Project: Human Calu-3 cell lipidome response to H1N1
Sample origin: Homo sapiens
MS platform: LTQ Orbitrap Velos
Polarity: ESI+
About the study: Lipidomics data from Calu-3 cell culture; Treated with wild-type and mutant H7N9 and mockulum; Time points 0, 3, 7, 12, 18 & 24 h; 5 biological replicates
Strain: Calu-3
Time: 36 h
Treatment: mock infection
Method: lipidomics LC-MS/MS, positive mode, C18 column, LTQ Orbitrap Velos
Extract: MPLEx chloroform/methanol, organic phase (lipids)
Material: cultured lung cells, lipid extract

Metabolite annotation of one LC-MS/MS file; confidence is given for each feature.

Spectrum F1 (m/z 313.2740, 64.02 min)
91.054 17 C7H7+
95.086 351 C7H11+
97.064 11
97.101 100 C7H13+
101.060 20 C5H9O2+
103.075 66 C5H11O2+
109.101 245 C8H13+
111.044 27 C6H7O2+
111.117 31 C8H15+
117.091 30 C6H13O2+
123.117 117 C9H15+
129.054 13
135.117 13
137.132 37 C10H17+
145.123 12
151.148 16 C11H19+
159.138 11
187.168 11
205.973 12
239.237 50 C16H31O+ loss of C3H6O2
257.247 195 C16H33O2+ loss of C3H4O
313.273 999 C19H37O3+ (precursor)
Call: Ion formula C19H37O3+; adduct and structure open.

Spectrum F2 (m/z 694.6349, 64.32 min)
91.125 94
95.085 141 C7H11+
109.101 192 C8H13+
111.116 159 C8H15+
125.073 112
158.201 97
176.129 112
184.073 999
185.076 212
186.076 126
242.130 95
286.065 106
293.285 155
313.274 168 C19H37O3+
339.289 790 C21H39O3+
367.321 346 C23H43O3+
376.755 120
395.351 871 C25H47O3+
421.369 165 C27H49O3+
580.715 110
659.596 563 C43H79O4+ loss of H2O + NH3
676.659 187
Call: Lipid: DG 40:2 (C43H80O5, [M+NH4]+).

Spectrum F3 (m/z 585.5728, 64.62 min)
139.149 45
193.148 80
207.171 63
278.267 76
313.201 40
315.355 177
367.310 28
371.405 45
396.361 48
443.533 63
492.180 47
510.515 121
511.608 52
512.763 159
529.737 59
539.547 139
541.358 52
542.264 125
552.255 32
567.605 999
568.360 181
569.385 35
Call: No annotation.

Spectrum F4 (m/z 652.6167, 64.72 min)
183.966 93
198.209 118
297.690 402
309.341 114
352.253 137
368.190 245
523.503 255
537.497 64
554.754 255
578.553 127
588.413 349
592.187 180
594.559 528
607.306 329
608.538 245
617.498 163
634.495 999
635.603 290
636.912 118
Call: Unknown.

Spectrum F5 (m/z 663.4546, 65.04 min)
439.203 185 C26H32O4P+
495.265 999 C30H40O4P+
551.328 460 C34H48O4P+
607.390 101 C38H56O4P+ loss of C4H8
Call: Putatively Tris(2,4-di-tert-butylphenyl)phosphate (C42H63O4P, [M+H]+): CC(C)(C)c1ccc(OP(=O)(Oc2ccc(C(C)(C)C)cc2C(C)(C)C)Oc2ccc(C(C)(C)C)cc2C(C)(C)C)c(C(C)(C)C)c1

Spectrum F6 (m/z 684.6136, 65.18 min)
95.086 295 C7H11+
97.101 79 C7H13+
109.101 281 C8H13+
123.117 119 C9H15+
127.112 183 C8H15O+
137.133 56 C10H17+
149.045 70 C5H9O5+
183.174 105 C12H23O+
211.205 139 C14H27O+
221.085 56
225.043 71
239.236 98 C16H31O+
341.018 122
355.071 111
359.029 216
383.314 47 C23H43O4+
411.347 878 C25H47O4+
439.378 999 C27H51O4+
467.409 506 C29H55O4+
495.440 156 C31H59O4+
523.472 671 C33H63O4+
666.667 54
Call: triacylglycerol; TG 38:0; C41H78O6; [M+NH4]+.

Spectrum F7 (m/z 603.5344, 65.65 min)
93.070 210 C7H9+
95.086 999 C7H11+
97.101 521 C7H13+
107.086 224 C8H11+
109.101 714 C8H13+
111.081 56 C7H11O+
111.117 270 C8H15+
113.096 49 C7H13O+
121.101 658 C9H13+
123.117 274 C9H15+
125.133 46 C9H17+
135.117 648 C10H15+
137.132 124 C10H17+
149.132 340 C11H17+
151.148 125 C11H19+
153.127 88 C10H17O+
163.148 140 C12H19+
165.164 105 C12H21+
177.164 64 C13H21+
247.242 247 C18H31+
265.252 522 C18H33O+
603.534 990 C39H71O4+ (precursor)
Call: Likely formula C39H72O5 ([M+H-H2O]+, ion C39H71O4+).

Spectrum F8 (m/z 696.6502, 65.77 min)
96.950 41
97.101 52 C7H13+
109.101 54 C8H13+
149.995 50
195.072 42
204.969 45
282.280 73 C18H36NO+
294.315 93 C20H40N+
311.294 999 C20H39O2+
312.325 122 C20H42NO+
313.274 220 C19H37O3+
384.383 61 C24H50NO2+
410.480 39
423.385 156
485.703 44
493.920 41
498.674 43
498.830 40
660.659 100
661.622 53
678.674 813
696.644 126 C43H86NO5+ (precursor)
Call: Likely formula C43H82O5 ([M+NH4]+, ion C43H86NO5+).

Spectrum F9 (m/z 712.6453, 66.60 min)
95.086 208 C7H11+
97.101 54 C7H13+
109.101 166 C8H13+
111.117 26
123.117 84 C9H15+
127.112 50 C8H15O+
137.132 69 C10H17+
155.143 72 C10H19O+
183.174 73 C12H23O+
211.205 79 C14H27O+
221.226 27
239.237 120 C16H31O+
411.345 35
439.378 999 C27H51O4+
467.409 586 C29H55O4+
495.440 415 C31H59O4+
523.472 328 C33H63O4+
551.503 239 C35H67O4+
Call: [M+NH4]+ of TG 40:0, C43H82O6 (rule-based lipid annotation).

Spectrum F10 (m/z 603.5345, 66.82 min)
93.070 156 C7H9+
95.086 769 C7H11+
97.101 408 C7H13+
107.086 177 C8H11+
109.101 560 C8H13+
111.080 48 C7H11O+
111.117 225 C8H15+
113.096 36 C7H13O+
121.101 535 C9H13+
123.117 225 C9H15+
125.133 35 C9H17+
135.117 529 C10H15+
137.133 98 C10H17+
149.132 273 C11H17+
151.148 88 C11H19+
153.127 69 C10H17O+
163.148 117 C12H19+
165.164 96 C12H21+
177.164 46 C13H21+
247.242 213 C18H31+
265.252 486 C18H33O+
603.534 999 C39H71O4+ (precursor)
Call: Likely formula C39H72O5 ([M+H-H2O]+, ion C39H71O4+).

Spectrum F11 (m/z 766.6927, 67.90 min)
95.086 346 C7H11+
97.101 114 C7H13+
109.101 243 C8H13+
111.117 74 C8H15+
121.101 84 C9H13+
123.117 127 C9H15+
135.117 95 C10H15+
137.133 102 C10H17+
149.132 49 C11H17+
155.143 125 C10H19O+
183.174 76 C12H23O+
211.205 94 C14H27O+
237.221 89 C16H29O+
239.237 115 C16H31O+
265.252 133 C18H33O+
467.409 999 C29H55O4+
493.425 900 C31H57O4+
495.440 515 C31H59O4+
521.456 758 C33H61O4+
523.473 76 C33H63O4+
549.487 527 C35H65O4+
577.518 672 C37H69O4+
Call: triacylglycerol; TG 44:1; C47H88O6; [M+NH4]+.

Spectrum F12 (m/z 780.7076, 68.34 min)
95.086 568 C7H11+
97.101 232 C7H13+
109.101 524 C8H13+
123.117 281 C9H15+
135.117 238 C10H15+
146.982 736
184.073 999
185.077 217
186.077 263
211.206 178 C14H27O+
481.425 497 C30H57O4+
495.439 550 C31H59O4+
507.440 522 C32H59O4+
509.455 568 C32H61O4+
521.456 401 C33H61O4+
535.472 892 C34H63O4+
549.488 256 C35H65O4+
563.501 318 C36H67O4+
575.505 216
577.518 224 C37H69O4+
597.486 290
656.629 256
Call: [M+NH4]+ of TG 45:1, C48H90O6 (rule-based lipid annotation).

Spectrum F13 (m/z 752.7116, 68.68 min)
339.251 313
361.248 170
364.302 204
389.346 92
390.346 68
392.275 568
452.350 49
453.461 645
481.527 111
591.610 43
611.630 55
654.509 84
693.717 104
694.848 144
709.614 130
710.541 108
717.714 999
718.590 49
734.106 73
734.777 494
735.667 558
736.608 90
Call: Unknown.

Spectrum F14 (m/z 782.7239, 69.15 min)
95.086 210 C7H11+
109.101 157 C8H13+
123.116 88 C9H15+
146.982 732
177.823 57
184.073 999
205.966 59
333.391 57
399.710 60
467.241 58
495.441 74 C31H59O4+
509.456 456 C32H61O4+
523.469 421
537.486 333 C34H65O4+
551.504 58 C35H67O4+
577.516 307
599.500 338
618.217 72
634.874 59
716.327 60
723.479 96
764.774 81
Call: [M+NH4]+ of TG 45:0, C48H92O6 (rule-based lipid annotation).

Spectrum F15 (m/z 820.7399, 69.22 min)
95.086 363 C7H11+
97.101 141 C7H13+
109.101 285 C8H13+
111.117 74 C8H15+
121.101 200 C9H13+
123.117 214 C9H15+
135.117 190 C10H15+
137.132 128 C10H17+
211.205 128 C14H27O+
219.210 81 C16H27+
237.221 139 C16H29O+
239.236 135 C16H31O+
263.238 96 C18H31O+
265.253 78 C18H33O+
313.272 102
521.455 625 C33H61O4+
523.471 608 C33H63O4+
547.472 855 C35H63O4+
549.487 999 C35H65O4+
575.502 849 C37H67O4+
577.519 184 C37H69O4+
603.529 83
Call: [M+NH4]+ of TG 48:2, C51H94O6 (rule-based lipid annotation).

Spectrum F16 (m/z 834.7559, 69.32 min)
95.086 287 C7H11+
97.101 149 C7H13+
109.101 221 C8H13+
111.117 83 C8H15+
121.101 142 C9H13+
123.117 148 C9H15+
135.117 153 C10H15+
137.132 84 C10H17+
149.132 87 C11H17+
184.073 475
185.076 104
237.221 103 C16H29O+
265.252 154 C18H33O+
535.471 999 C34H63O4+
537.486 81 C34H65O4+
547.471 115 C35H63O4+
549.486 359 C35H65O4+
561.489 117 C36H65O4+
563.502 639 C36H67O4+
575.503 441 C37H67O4+
589.518 248 C38H69O4+
603.535 161 C39H71O4+
Call: Level 3: TG 49:2 | C52H96O6 | [M+NH4]+.

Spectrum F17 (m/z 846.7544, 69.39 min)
95.086 444 C7H11+
97.101 190 C7H13+
109.101 300 C8H13+
121.101 288 C9H13+
123.117 215 C9H15+
135.117 240 C10H15+
137.132 142 C10H17+
149.132 154 C11H17+
184.073 309
237.221 170 C16H29O+
239.237 178 C16H31O+
265.252 180 C18H33O+
313.273 172 C19H37O3+
339.289 145 C21H39O3+
523.471 215 C33H63O4+
547.471 793 C35H63O4+
549.488 833 C35H65O4+
551.504 312 C35H67O4+
573.487 999 C37H65O4+
575.502 879 C37H67O4+
577.518 229 C37H69O4+
601.519 408 C39H69O4+
Call: [M+NH4]+ of TG 50:3, C53H96O6 (rule-based lipid annotation).

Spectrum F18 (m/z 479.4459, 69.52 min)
93.070 27
95.086 263 C7H11+
97.101 999 C7H13+
107.086 30
109.101 189 C8H13+
111.117 486 C8H15+
121.101 53 C9H13+
123.117 100 C9H15+
125.133 117 C9H17+
135.117 61 C10H15+
137.133 58 C10H17+
149.133 49 C11H17+
151.149 34
155.143 117 C10H19O+
163.148 33
165.163 22
173.152 22
213.184 45 C13H25O2+
265.252 21
307.300 21
479.447 363 C31H59O3+ (precursor)
Call: Ion formula probably C31H59O3+.

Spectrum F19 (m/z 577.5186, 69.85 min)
93.070 100 C7H9+
95.086 805 C7H11+
97.101 374 C7H13+
107.086 108 C8H11+
109.101 586 C8H13+
111.080 30
111.117 167 C8H15+
121.101 306 C9H13+
123.117 273 C9H15+
125.132 45 C9H17+
135.117 319 C10H15+
137.132 130 C10H17+
139.112 37 C9H15O+
149.132 144 C11H17+
151.148 78 C11H19+
163.148 63 C12H19+
165.164 72 C12H21+
221.226 31
239.237 152 C16H31O+
247.242 124 C18H31+
265.252 245 C18H33O+
577.518 999 C37H69O4+ (precursor)
Call: Ion formula C37H69O4+; adduct and structure open. Likely class: Glycerolipids.

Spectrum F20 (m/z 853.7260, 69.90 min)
95.086 16 C7H11+
97.101 10 C7H13+
109.101 12 C8H13+
111.117 7 C8H15+
121.101 7 C9H13+
123.117 8 C9H15+
135.117 11 C10H15+
184.073 40 C9H12O4+•
237.220 8 C14H30NaO+
265.252 22 C18H33O+
305.246 6 C18H34NaO2+
549.487 142
571.469 153 C35H64NaO4+
575.503 58
577.518 64
597.484 63 C37H66NaO4+
599.501 62
603.534 41
625.517 49 C39H70NaO4+
853.725 999 C53H98NaO6+ (precursor)
Call: Ion formula probably C53H98NaO6+.

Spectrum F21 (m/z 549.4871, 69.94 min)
93.070 97 C7H9+
95.086 837 C7H11+
97.101 368 C7H13+
99.081 37 C6H11O+
107.086 114 C8H11+
109.101 528 C8H13+
111.081 44 C7H11O+
111.117 195 C8H15+
121.101 368 C9H13+
123.117 284 C9H15+
135.117 332 C10H15+
137.132 183 C10H17+
149.132 146 C11H17+
151.148 62 C11H19+
163.148 58 C12H19+
211.205 131 C14H27O+
219.210 73 C16H27+
237.221 113 C16H29O+
239.237 72 C16H31O+
247.242 72 C18H31+
265.252 136 C18H33O+
549.487 999 C35H65O4+ (precursor)
Call: Ion formula C35H65O4+; adduct and structure open.

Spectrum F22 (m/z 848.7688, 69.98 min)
95.086 199 C7H11+
97.101 87 C7H13+
109.101 138 C8H13+
111.116 47 C8H15+
121.101 90 C9H13+
123.117 84 C9H15+
135.117 106 C10H15+
137.132 45 C10H17+
149.133 43 C11H17+
163.148 25
219.210 49 C16H27+
237.221 63 C16H29O+
239.238 75 C16H31O+
247.242 29
265.253 137 C18H33O+
313.275 29
339.287 29
549.488 999 C35H65O4+
551.501 103 C35H67O4+
575.503 649 C37H67O4+
577.519 553 C37H69O4+
603.534 241 C39H71O4+
Call: Lipid: TG 50:2 (C53H98O6, [M+NH4]+).

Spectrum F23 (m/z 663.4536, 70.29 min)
439.203 176 C26H32O4P+
495.265 999 C30H40O4P+
551.328 568 C34H48O4P+
607.390 121 C38H56O4P+ loss of C4H8
Call: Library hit: Tris(2,4-di-tert-butylphenyl)phosphate; C42H63O4P; [M+H]+; CC(C)(C)c1ccc(OP(=O)(Oc2ccc(C(C)(C)C)cc2C(C)(C)C)Oc2ccc(C(C)(C)C)cc2C(C)(C)C)c(C(C)(C)C)c1.

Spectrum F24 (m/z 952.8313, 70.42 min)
91.054 167 C7H7+
93.070 192 C7H9+
95.086 589 C7H11+
97.101 193 C7H13+
105.070 179 C8H9+
107.086 179 C8H11+
109.101 351 C8H13+
119.085 180 C9H11+
121.101 396 C9H13+
123.117 152 C9H15+
131.085 125 C10H11+
133.101 205 C10H13+
135.117 349 C10H15+
145.101 117 C11H13+
147.117 118 C11H15+
149.132 189 C11H17+
203.179 162 C15H23+
265.252 343 C18H33O+
315.268 213 C22H35O+
339.289 249 C21H39O3+
603.534 778 C39H71O4+
653.549 999 C43H73O4+
Call: Level 3: TG 58:6 | C61H106O6 | [M+NH4]+.

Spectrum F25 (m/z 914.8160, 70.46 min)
93.070 83 C7H9+
95.086 347 C7H11+
97.101 161 C7H13+
107.086 74 C8H11+
109.101 249 C8H13+
111.117 75 C8H15+
121.101 234 C9H13+
123.117 156 C9H15+
135.117 184 C10H15+
149.132 123 C11H17+
184.073 276
263.236 113 C18H31O+
265.252 206 C18H33O+
279.268 76 C19H35O+
339.290 94 C21H39O3+
587.505 83 C38H67O4+
589.518 169 C38H69O4+
601.518 595 C39H69O4+
603.533 216 C39H71O4+
615.534 999 C40H71O4+
617.549 588 C40H73O4+
629.549 170 C41H73O4+
Call: [M+NH4]+ of TG 55:4, C58H104O6 (rule-based lipid annotation).
